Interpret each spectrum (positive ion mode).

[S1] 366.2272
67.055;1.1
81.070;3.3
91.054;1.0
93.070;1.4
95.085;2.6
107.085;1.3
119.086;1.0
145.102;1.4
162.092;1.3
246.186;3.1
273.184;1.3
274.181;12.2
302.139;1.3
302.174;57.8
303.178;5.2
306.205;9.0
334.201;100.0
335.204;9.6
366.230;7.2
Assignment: C20H32NO5+; most likely C20H31NO5 as [M+H]+. No structure assigned. (p = 0.95). It comes off at 3.8 min.
Peaks:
  274.181 C17H24NO2+ loss of C3H8O3
  302.174 C18H24NO3+ loss of C2H8O2
  306.205 C18H28NO3+ loss of C2H4O2
  334.201 C19H28NO4+ loss of CH4O
  366.230 C20H32NO5+ precursor

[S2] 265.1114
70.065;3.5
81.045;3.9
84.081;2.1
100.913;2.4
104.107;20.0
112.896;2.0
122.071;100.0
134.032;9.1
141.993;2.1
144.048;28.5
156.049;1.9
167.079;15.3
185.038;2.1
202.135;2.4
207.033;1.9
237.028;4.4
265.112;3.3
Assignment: Composition C12H17N4OS+; not identified further. (p = 1.00). It comes off at 0.3 min.
Peaks:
  122.071 C6H8N3+
  144.048 C6H10NOS+
  265.112 C12H17N4OS+ precursor

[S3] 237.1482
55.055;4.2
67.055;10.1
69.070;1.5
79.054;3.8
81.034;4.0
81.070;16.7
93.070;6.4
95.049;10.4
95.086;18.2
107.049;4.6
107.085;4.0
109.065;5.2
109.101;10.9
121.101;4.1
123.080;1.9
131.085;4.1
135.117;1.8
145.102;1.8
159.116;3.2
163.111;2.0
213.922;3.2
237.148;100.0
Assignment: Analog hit: FA 18:3;O2 | [M+H-H2O]+ | delta -56.0626 | -C4H8. (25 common, 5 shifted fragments) Ion formula C14H21O3+. Treat the relationship as a lead only. It comes off at 5.3 min.
Peaks:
  55.055 C4H7+
  67.055 C5H7+
  69.070 C5H9+
  79.054 C6H7+
  81.034 C5H5O+
  81.070 C6H9+
  93.070 C7H9+
  95.049 C6H7O+
  95.086 C7H11+
  107.049 C7H7O+
  107.085 C8H11+
  109.065 C7H9O+
  109.101 C8H13+
  121.101 C9H13+
  123.080 C8H11O+
  131.085 C10H11+
  135.117 C10H15+
  145.102 C11H13+ loss of C3H8O3
  159.116 C12H15+ loss of C2H6O3
  163.111 C11H15O+ loss of C3H6O2
  237.148 C14H21O3+ precursor

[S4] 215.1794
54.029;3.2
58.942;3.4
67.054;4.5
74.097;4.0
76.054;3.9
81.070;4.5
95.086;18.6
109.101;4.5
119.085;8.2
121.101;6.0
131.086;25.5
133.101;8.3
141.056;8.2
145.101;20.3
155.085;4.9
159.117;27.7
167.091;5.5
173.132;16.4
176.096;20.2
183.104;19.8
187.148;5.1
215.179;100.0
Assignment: Composition C16H23+; not identified further. (p = 0.94). It comes off at 6.2 min.
Peaks:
  67.054 C5H7+
  81.070 C6H9+
  95.086 C7H11+
  109.101 C8H13+
  119.085 C9H11+ loss of C7H12
  121.101 C9H13+ loss of C7H10
  131.086 C10H11+ loss of C6H12
  133.101 C10H13+ loss of C6H10
  145.101 C11H13+ loss of C5H10
  159.117 C12H15+ loss of C4H8
  173.132 C13H17+ loss of C3H6
  187.148 C14H19+ loss of C2H4
  215.179 C16H23+ precursor

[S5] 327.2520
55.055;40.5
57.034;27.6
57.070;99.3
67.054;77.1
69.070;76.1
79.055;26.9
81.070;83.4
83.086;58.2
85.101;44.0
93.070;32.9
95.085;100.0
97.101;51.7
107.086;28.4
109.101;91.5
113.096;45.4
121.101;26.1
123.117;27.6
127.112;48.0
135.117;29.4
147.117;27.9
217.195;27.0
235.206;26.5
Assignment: [M+H]+ of C19H34O4. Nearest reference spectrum Neodihydroprotolichesterinic acid, CC1C(=O)OC(CCCCCCCCCC(C)(C)C)C1C(=O)O; the fit is partial, so an isomer is as likely. The spectrum does not separate it from Avocadyne Acetate (C#CCCCCCCCCCCCC(O)CC(O)COC(C)=O). It comes off at 5.9 min.
Peaks:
  55.055 C4H7+
  57.070 C4H9+
  67.054 C5H7+
  69.070 C5H9+
  79.055 C6H7+
  81.070 C6H9+
  83.086 C6H11+
  93.070 C7H9+
  95.085 C7H11+
  97.101 C7H13+
  107.086 C8H11+
  109.101 C8H13+
  121.101 C9H13+
  123.117 C9H15+
  135.117 C10H15+
  147.117 C11H15+
  217.195 C16H25+

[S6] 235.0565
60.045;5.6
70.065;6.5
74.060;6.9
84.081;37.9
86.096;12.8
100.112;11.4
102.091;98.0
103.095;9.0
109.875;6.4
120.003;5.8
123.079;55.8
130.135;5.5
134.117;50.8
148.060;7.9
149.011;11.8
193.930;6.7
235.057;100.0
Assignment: Composition C6H13KN4NaO2+; not identified further. This ion alone may not settle the call. (p = 0.95). It comes off at 0.3 min.
Peaks:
  60.045 C2H6NO+
  70.065 C4H8N+
  74.060 C3H8NO+
  84.081 C5H10N+
  86.096 C5H12N+
  102.091 C5H12NO+
  149.011 C5H6KN2O+ loss of CH7N2NaO
  235.057 C6H13KN4NaO2+ precursor

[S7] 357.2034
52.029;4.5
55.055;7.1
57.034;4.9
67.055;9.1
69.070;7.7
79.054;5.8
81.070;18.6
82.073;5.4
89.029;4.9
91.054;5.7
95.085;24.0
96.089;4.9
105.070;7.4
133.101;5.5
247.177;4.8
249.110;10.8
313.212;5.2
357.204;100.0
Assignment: C20H30NaO4+; most likely C20H30O4 as [M+Na]+. No structure assigned. (p = 0.94). It comes off at 6.0 min.
Peaks:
  55.055 C4H7+
  57.034 C3H5O+
  67.055 C5H7+
  69.070 C5H9+
  79.054 C6H7+
  81.070 C6H9+
  91.054 C7H7+
  95.085 C7H11+
  105.070 C8H9+
  133.101 C10H13+
  249.110 C12H18NaO4+
  357.204 C20H30NaO4+ precursor
Candidates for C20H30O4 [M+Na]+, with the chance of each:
  CCCCCC1C=CC2OC3CC(O3)C2CC=CCCCC(=O)O1 (0.06)
  topsentolide B2, CCC=CCC=CCC(O)C(O)C=CC1CC=CCCCC(=O)O1 (0.05)
  CCC=CCC=CCC(O)C=CC(O)C1CC1C1CCCC(=O)O1 (0.04)
  other (0.85)

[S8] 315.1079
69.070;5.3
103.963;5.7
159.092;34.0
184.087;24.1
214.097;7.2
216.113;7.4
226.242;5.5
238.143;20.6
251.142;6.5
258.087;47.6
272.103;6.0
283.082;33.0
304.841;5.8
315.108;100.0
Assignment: C15H15N4O4+; most likely C15H14N4O4 as [M+H]+. No structure assigned. (p = 0.94). It comes off at 3.1 min.
Peaks:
  69.070 C5H9+
  159.092 C10H11N2+
  184.087 C11H10N3+
  214.097 C12H12N3O+
  216.113 C12H14N3O+ loss of C3HNO3
  258.087 C13H12N3O3+ loss of C2H3NO
  272.103 C14H14N3O3+ loss of HNCO
  283.082 C14H11N4O3+ loss of CH4O
  315.108 C15H15N4O4+ precursor

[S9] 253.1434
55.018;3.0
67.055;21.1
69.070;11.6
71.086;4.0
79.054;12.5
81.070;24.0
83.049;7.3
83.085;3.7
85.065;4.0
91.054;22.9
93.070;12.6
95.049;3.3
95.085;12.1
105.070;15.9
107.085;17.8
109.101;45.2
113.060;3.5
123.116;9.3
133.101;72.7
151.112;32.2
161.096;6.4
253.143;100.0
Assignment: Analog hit: Jasmonic acid | CCC=CCC1C(=O)CCC1CC(=O)O | [M+H]+ | delta +42.0106 | +C2H2O. 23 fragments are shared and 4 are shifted. That gives C14H20O4 ([M+H]+). Treat the relationship as a lead only. It comes off at 5.9 min.
Peaks:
  55.018 C3H3O+
  67.055 C5H7+
  69.070 C5H9+
  79.054 C6H7+
  81.070 C6H9+
  83.049 C5H7O+
  83.085 C6H11+
  85.065 C5H9O+
  91.054 C7H7+
  93.070 C7H9+
  95.049 C6H7O+
  95.085 C7H11+
  105.070 C8H9+
  107.085 C8H11+
  109.101 C8H13+
  113.060 C6H9O2+
  123.116 C9H15+
  133.101 C10H13+
  151.112 C10H15O+
  161.096 C11H13O+ loss of C3H8O3
  253.143 C14H21O4+ precursor

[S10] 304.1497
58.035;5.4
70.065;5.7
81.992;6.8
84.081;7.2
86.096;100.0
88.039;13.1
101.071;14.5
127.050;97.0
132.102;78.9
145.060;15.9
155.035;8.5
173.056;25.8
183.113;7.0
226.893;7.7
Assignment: C12H22N3O6+; most likely C12H21N3O6 as [M+H]+. No structure assigned. (p = 0.96). It comes off at 0.6 min.
Peaks:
  70.065 C4H8N+
  81.992 C3NO2+
  84.081 C5H10N+
  86.096 C5H12N+
  88.039 C3H6NO2+
  101.071 C4H9N2O+
  127.050 C5H7N2O2+
  132.102 C6H14NO2+
  145.060 C5H9N2O3+
  173.056 C6H9N2O4+
  183.113 C9H15N2O2+
Candidates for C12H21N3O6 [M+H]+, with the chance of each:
  Gly-Asp-Leu, CC(C)CC(NC(=O)C(CC(=O)O)NC(=O)CN)C(=O)O (0.11)
  Gly-Asp-Ile, CCC(C)C(NC(=O)C(CC(=O)O)NC(=O)CN)C(=O)O (0.11)
  other (0.78)

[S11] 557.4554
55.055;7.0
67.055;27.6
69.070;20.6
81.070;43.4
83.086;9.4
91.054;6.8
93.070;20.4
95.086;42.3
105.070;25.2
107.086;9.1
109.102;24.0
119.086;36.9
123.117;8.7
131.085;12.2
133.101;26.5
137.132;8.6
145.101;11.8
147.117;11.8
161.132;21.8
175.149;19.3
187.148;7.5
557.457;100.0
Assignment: Tentative composition C36H61O4+. (p = 0.70). It comes off at 6.3 min.
Peaks:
  55.055 C4H7+
  67.055 C5H7+
  69.070 C5H9+
  81.070 C6H9+
  83.086 C6H11+
  91.054 C7H7+
  93.070 C7H9+
  95.086 C7H11+
  105.070 C8H9+
  107.086 C8H11+
  109.102 C8H13+
  119.086 C9H11+
  123.117 C9H15+
  131.085 C10H11+
  133.101 C10H13+
  137.132 C10H17+
  145.101 C11H13+
  147.117 C11H15+
  161.132 C12H17+
  175.149 C13H19+
  187.148 C14H19+
  557.457 C36H61O4+ precursor

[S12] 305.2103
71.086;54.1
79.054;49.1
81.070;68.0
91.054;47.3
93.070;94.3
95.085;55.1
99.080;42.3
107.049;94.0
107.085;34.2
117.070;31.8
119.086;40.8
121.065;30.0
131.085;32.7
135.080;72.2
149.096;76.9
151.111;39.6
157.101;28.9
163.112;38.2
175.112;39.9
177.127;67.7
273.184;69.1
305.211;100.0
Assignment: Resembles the [M+H]+ spectrum of FA 18:4 (m/z 277.2162); the precursor differs by +CO. (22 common, 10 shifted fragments) So [M+H]+ of C19H28O3. The link is tentative. It comes off at 6.0 min.
Peaks:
  71.086 C5H11+
  79.054 C6H7+
  81.070 C6H9+
  91.054 C7H7+
  93.070 C7H9+
  95.085 C7H11+
  99.080 C6H11O+
  107.049 C7H7O+
  107.085 C8H11+
  117.070 C9H9+
  119.086 C9H11+
  121.065 C8H9O+
  131.085 C10H11+
  135.080 C9H11O+
  149.096 C10H13O+
  151.111 C10H15O+
  157.101 C12H13+
  163.112 C11H15O+
  175.112 C12H15O+
  177.127 C12H17O+
  305.211 C19H29O3+ precursor

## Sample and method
Source: Mus musculus
Instrument: Q Exactive
Method: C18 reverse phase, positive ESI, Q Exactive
Sex: female
Material: kidney
Extract: methanol-water (1:1)
Data set: ABX 3D Mouse Plates 17-21
Keywords: Antibiotics, mouse models
Repository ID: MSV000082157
